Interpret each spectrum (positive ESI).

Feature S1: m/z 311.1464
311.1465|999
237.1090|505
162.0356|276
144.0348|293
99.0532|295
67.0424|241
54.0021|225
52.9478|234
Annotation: Unassigned. Retention time: 179 s.

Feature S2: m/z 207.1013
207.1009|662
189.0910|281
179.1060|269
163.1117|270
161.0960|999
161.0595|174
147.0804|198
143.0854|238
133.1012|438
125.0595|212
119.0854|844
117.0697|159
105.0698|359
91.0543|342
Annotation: Composition C12H15O3+; not identified further. (p = 1.00). Retention time: 162 s.
Peak assignments: 207.1009 precursor | 189.0910 C12H13O2+ (H2O lost) | 179.1060 C11H15O2+ (CO lost) | 163.1117 C11H15O+ (CO2 lost) | 161.0960 C11H13O+ (CH2O2 lost) | 161.0595 C10H9O2+ (C2H6O lost) | 147.0804 C10H11O+ (C2H4O2 lost) | 143.0854 C11H11+ (CH2O2 + H2O lost) | 133.1012 C10H13+ (C2H2O3 lost) | 125.0595 C7H9O2+ (C5H6O lost) | 119.0854 C9H11+ (C3H4O3 lost) | 117.0697 C9H9+ (C3H6O3 lost) | 105.0698 C8H9+ (C4H6O3 lost) | 91.0543 C7H7+ (C5H8O3 lost)

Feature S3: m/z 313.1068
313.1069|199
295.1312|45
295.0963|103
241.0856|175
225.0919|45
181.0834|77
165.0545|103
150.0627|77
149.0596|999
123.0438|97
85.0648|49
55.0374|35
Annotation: Composition C18H17O5+; not identified further. (p = 1.00). Retention time: 176 s.
Peak assignments: 313.1069 precursor | 295.0963 C18H15O4+ (H2O lost) | 241.0856 C15H13O3+ (C3H4O2 lost) | 165.0545 C9H9O3+ (C9H8O2 lost) | 149.0596 C9H9O2+ (C9H8O3 lost) | 123.0438 C7H7O2+ (C11H10O3 lost) | 85.0648 C5H9O+

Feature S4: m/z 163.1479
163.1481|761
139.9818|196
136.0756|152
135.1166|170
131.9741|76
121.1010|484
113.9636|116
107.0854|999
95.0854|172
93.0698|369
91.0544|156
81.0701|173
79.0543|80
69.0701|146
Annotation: Composition C12H19+; not identified further. (p = 0.99). Retention time: 173 s.
Peak assignments: 163.1481 precursor | 135.1166 C10H15+ (C2H4 lost) | 121.1010 C9H13+ (C3H6 lost) | 107.0854 C8H11+ (C4H8 lost) | 95.0854 C7H11+ (C5H8 lost) | 93.0698 C7H9+ (C5H10 lost) | 91.0544 C7H7+ (C5H12 lost) | 81.0701 C6H9+ (C6H10 lost) | 79.0543 C6H7+ (C6H12 lost) | 69.0701 C5H9+ (C7H10 lost)

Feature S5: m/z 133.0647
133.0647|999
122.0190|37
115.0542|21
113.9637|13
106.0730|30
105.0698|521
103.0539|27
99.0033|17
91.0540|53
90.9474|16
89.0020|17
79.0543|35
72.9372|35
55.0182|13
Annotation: Composition C9H9O+; not identified further. (p = 1.00). Retention time: 180 s.
Peak assignments: 133.0647 precursor | 115.0542 C9H7+ (H2O lost) | 105.0698 C8H9+ (CO lost) | 103.0539 C8H7+ (CH2O lost) | 91.0540 C7H7+ (C2H2O lost) | 79.0543 C6H7+ (C3H2O lost)

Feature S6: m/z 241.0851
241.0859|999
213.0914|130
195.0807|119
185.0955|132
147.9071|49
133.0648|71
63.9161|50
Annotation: Composition C15H13O3+; not identified further. (p = 0.98). Retention time: 189 s.
Peak assignments: 241.0859 precursor | 213.0914 C14H13O2+ (CO lost) | 195.0807 C14H11O+ (CH2O2 lost) | 185.0955 C13H13O+ (C2O2 lost) | 133.0648 C9H9O+ (C6H4O2 lost)

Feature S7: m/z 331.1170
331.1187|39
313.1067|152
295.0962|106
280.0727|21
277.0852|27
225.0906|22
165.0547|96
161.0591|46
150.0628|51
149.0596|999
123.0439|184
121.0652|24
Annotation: Likely formula C18H18O6 ([M+H]+, ion C18H19O6+). Likely class: Furanoid lignans. (p = 0.99). Retention time: 176 s.
Chance of each structure for C18H18O6 [M+H]+: 3,4-bis[(3,4-dihydroxyphenyl)methyl]oxolan-2-one, O=C1OCC(Cc2ccc(O)c(O)c2)C1Cc1ccc(O)c(O)c1, p=13% | O=C1OCC(Cc2cc(O)cc(O)c2)C1Cc1cc(O)cc(O)c1 (in silico), p=6% | something else, p=81%
Peak assignments: 331.1187 precursor | 313.1067 C18H17O5+ (H2O lost) | 295.0962 C18H15O4+ (2 H2O lost) | 165.0547 C9H9O3+ (C9H10O3 lost) | 161.0591 C10H9O2+ (C8H10O4 lost) | 149.0596 C9H9O2+ (C9H10O4 lost) | 123.0439 C7H7O2+

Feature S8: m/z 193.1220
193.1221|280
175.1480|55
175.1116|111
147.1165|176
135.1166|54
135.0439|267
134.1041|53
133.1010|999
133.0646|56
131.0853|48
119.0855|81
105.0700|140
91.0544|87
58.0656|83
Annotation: Composition C12H17O2+; not identified further. (p = 1.00). Retention time: 162 s.
Peak assignments: 193.1221 precursor | 175.1116 C12H15O+ (H2O lost) | 147.1165 C11H15+ (CH2O2 lost) | 135.1166 C10H15+ (C2H2O2 lost) | 135.0439 C8H7O2+ (C4H10 lost) | 133.1010 C10H13+ (C2H4O2 lost) | 133.0646 C9H9O+ (C3H8O lost) | 131.0853 C10H11+ (C2H6O2 lost) | 119.0855 C9H11+ (C3H6O2 lost) | 105.0700 C8H9+ (C4H8O2 lost) | 91.0544 C7H7+ (C5H10O2 lost)

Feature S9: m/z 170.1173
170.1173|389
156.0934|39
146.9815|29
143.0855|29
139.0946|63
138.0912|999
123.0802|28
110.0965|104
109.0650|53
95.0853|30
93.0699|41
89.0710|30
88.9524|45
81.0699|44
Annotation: Composition C9H16NO2+; not identified further. (p = 1.00). Retention time: 181 s.
Peak assignments: 170.1173 precursor | 138.0912 C8H12NO+ (CH4O lost) | 110.0965 C7H12N+ (C2H4O2 lost) | 109.0650 C7H9O+ (C2H7NO lost) | 93.0699 C7H9+ (C2H7NO2 lost) | 81.0699 C6H9+ (C3H7NO2 lost)

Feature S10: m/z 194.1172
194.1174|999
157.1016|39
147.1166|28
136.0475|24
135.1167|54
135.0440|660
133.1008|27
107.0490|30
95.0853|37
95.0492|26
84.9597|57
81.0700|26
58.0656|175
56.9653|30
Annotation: Composition C11H16NO2+; not identified further. (p = 1.00). Retention time: 192 s.
Chance of each structure for C11H16NO2 [M]+: (4-carboxyphenyl)methyl-trimethylazanium, C[N+](C)(C)Cc1ccc(C(=O)O)cc1, p=30% | something else, p=70%
Peak assignments: 194.1174 precursor | 135.1167 C10H15+ (CHNO2 lost) | 135.0440 C8H7O2+ (C3H9N lost) | 133.1008 C10H13+ (CH3NO2 lost) | 107.0490 C7H7O+ (C4H9NO lost) | 95.0853 C7H11+ (C4H5NO2 lost) | 58.0656 C3H8N+ (C8H8O2 lost)

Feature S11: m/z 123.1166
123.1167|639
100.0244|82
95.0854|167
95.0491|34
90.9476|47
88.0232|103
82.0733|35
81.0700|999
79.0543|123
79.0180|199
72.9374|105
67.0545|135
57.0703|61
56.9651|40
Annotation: Composition C9H15+; not identified further. (p = 1.00). Retention time: 170 s.
Peak assignments: 123.1167 precursor | 95.0854 C7H11+ (C2H4 lost) | 81.0700 C6H9+ (C3H6 lost) | 79.0543 C6H7+ (C3H8 lost) | 67.0545 C5H7+ (C4H8 lost) | 57.0703 C4H9+ (C5H6 lost)

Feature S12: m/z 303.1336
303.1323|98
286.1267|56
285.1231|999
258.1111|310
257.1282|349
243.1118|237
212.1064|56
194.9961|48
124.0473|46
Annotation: Likely formula C16H18N2O4 ([M+H]+, ion C16H19N2O4+). (p = 0.93). Retention time: 193 s.
Chance of each structure for C16H18N2O4 [M+H]+: C=CC1=C(C)C(=CC2=C(C)C(CCC(=O)O)C(=O)N2)NC1=O, p=38% | C=CC1=C(C)C(=O)NC1=CC1=C(C)C(CCC(=O)O)C(=O)N1, p=35% | something else, p=27%
Peak assignments: 303.1323 precursor | 285.1231 C16H17N2O3+ (H2O lost) | 257.1282 C15H17N2O2+ (CH2O2 lost) | 243.1118 C14H15N2O2+ (C2H4O2 lost) | 212.1064 C14H14NO+ (C2H5NO3 lost)

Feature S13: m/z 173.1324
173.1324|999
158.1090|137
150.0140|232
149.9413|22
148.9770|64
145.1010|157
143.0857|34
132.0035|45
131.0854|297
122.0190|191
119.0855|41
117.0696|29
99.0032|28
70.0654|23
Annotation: Composition C13H17+; not identified further. (p = 1.00). Retention time: 168 s.
Chance of each structure: 4,6,7-trimethyl-1,2,3,4-tetrahydronaphthalen-1-ol, Cc1cc2c(cc1C)C(O)CCC2C as [M+H-H2O]+, p=10% | 2,2,4,7-tetramethyl-1,3-dihydroinden-1-ol, Cc1ccc(C)c2c1CC(C)(C)C2O as [M+H-H2O]+, p=4% | 1,1,6-Trimethyl-1,2-dihydronaphthalene, Cc1ccc2c(c1)C=CCC2(C)C as [M+H]+, p=3% | something else, p=83%
Peak assignments: 173.1324 precursor | 158.1090 C12H14+• | 145.1010 C11H13+ (C2H4 lost) | 143.0857 C11H11+ (C2H6 lost) | 131.0854 C10H11+ (C3H6 lost) | 119.0855 C9H11+ (C4H6 lost) | 117.0696 C9H9+ (C4H8 lost)

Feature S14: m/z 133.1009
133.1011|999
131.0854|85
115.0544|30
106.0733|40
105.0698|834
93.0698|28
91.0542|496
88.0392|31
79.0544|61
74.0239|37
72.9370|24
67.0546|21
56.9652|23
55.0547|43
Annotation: Composition C10H13+; not identified further. (p = 1.00). Retention time: 162 s.
Peak assignments: 133.1011 precursor | 105.0698 C8H9+ (C2H4 lost) | 91.0542 C7H7+ (C3H6 lost) | 79.0544 C6H7+ (C4H6 lost) | 55.0547 C4H7+ (C6H6 lost)

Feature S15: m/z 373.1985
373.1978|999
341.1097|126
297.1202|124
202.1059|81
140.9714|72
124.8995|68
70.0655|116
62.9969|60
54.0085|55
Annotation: No confident match or formula. Retention time: 163 s.

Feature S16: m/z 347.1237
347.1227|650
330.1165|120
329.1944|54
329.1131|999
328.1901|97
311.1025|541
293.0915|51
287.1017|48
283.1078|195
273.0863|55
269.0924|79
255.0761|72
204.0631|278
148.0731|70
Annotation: Likely formula C17H18N2O6 ([M+H]+, ion C17H19N2O6+). (p = 0.88). Retention time: 187 s.
Chance of each structure for C17H18N2O6 [M+H]+: O=Cc1cc(CCC(=O)O)c(Cc2[nH]c(C=O)cc2CCC(=O)O)[nH]1, p=21% | something else, p=79%
Peak assignments: 347.1227 precursor | 329.1131 C17H17N2O5+ (H2O lost) | 311.1025 C17H15N2O4+ (2 H2O lost) | 293.0915 C17H13N2O3+ (3 H2O lost) | 287.1017 C15H15N2O4+ (C2H4O2 lost) | 283.1078 C16H15N2O3+ (CH2O2 + H2O lost) | 273.0863 C14H13N2O4+ (C3H6O2 lost) | 269.0924 C15H13N2O3+ (C2H6O3 lost) | 255.0761 C14H11N2O3+ (C3H8O3 lost)

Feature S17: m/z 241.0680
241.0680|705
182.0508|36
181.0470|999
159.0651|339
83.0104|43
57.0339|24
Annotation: C9H14O6, seen as [M+Na]+; assigned to triacetin, CC(=O)OCC(COC(C)=O)OC(C)=O. Likely class: Glycerolipids. (p = 0.91). Retention time: 175 s.
Chance of each structure for C9H14O6 [M+Na]+: triacetin, CC(=O)OCC(COC(C)=O)OC(C)=O, p=91% | something else, p=9%
Peak assignments: 241.0680 precursor | 181.0470 C7H10NaO4+ (C2H4O2 lost) | 159.0651 C7H11O4+ (C2H3NaO2 lost) | 83.0104 C2H4NaO2+ (C7H10O4 lost)

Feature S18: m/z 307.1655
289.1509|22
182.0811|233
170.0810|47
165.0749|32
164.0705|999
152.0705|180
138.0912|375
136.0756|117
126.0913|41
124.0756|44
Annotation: Composition C16H23N2O4+; not identified further. (p = 0.99). Retention time: 179 s.
Peak assignments: 182.0811 C9H12NO3+ (C7H11NO lost) | 170.0810 C8H12NO3+ (C8H11NO lost) | 164.0705 C9H10NO2+ (C7H13NO2 lost) | 152.0705 C8H10NO2+ (C8H13NO2 lost) | 138.0912 C8H12NO+ (C8H11NO3 lost) | 136.0756 C8H10NO+ (C8H13NO3 lost) | 126.0913 C7H12NO+ (C9H11NO3 lost) | 124.0756 C7H10NO+ (C9H13NO3 lost)

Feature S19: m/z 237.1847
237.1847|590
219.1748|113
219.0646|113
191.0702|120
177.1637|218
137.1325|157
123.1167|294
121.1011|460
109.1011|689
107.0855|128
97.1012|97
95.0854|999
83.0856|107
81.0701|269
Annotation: Likely formula C15H24O2 ([M+H]+, ion C15H25O2+). (p = 0.86). Retention time: 187 s.
Peak assignments: 237.1847 precursor | 219.1748 C15H23O+ (H2O lost) | 177.1637 C13H21+ (C2H4O2 lost) | 137.1325 C10H17+ (C5H8O2 lost) | 123.1167 C9H15+ (C6H10O2 lost) | 121.1011 C9H13+ (C6H12O2 lost) | 109.1011 C8H13+ (C7H12O2 lost) | 107.0855 C8H11+ (C7H14O2 lost) | 97.1012 C7H13+ (C8H12O2 lost) | 95.0854 C7H11+ (C8H14O2 lost) | 83.0856 C6H11+ (C9H14O2 lost) | 81.0701 C6H9+ (C9H16O2 lost)

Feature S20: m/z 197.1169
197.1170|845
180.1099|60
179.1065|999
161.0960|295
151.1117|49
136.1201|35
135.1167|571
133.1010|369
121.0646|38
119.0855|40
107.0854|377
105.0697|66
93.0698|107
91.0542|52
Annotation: [M+H]+, C11H16O3, CC1(C)CC(O)CC2(C)OC(=O)C=C12, Loliolide [level 2]. Retention time: 173 s.
Peak assignments: 197.1170 precursor | 179.1065 C11H15O2+ (H2O lost) | 161.0960 C11H13O+ (2 H2O lost) | 151.1117 C10H15O+ (CH2O2 lost) | 135.1167 C10H15+ (CH2O3 lost) | 133.1010 C10H13+ (CH2O2 + H2O lost) | 121.0646 C8H9O+ (C3H8O2 lost) | 119.0855 C9H11+ (C2H6O3 lost) | 107.0854 C8H11+ (C3H6O3 lost) | 105.0697 C8H9+ (C3H8O3 lost) | 93.0698 C7H9+ (C4H8O3 lost) | 91.0542 C7H7+ (C4H10O3 lost)

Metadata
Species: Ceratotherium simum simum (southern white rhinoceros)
MS platform: Q Exactive
Preparation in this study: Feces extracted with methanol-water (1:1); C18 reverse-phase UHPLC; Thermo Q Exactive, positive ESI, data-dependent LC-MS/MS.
Material: feces
Method: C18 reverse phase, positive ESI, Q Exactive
Sex: male
Extract: methanol-water (1:1)
Health: healthy
Study: SD Zoo - Rhino fecal samples 2019
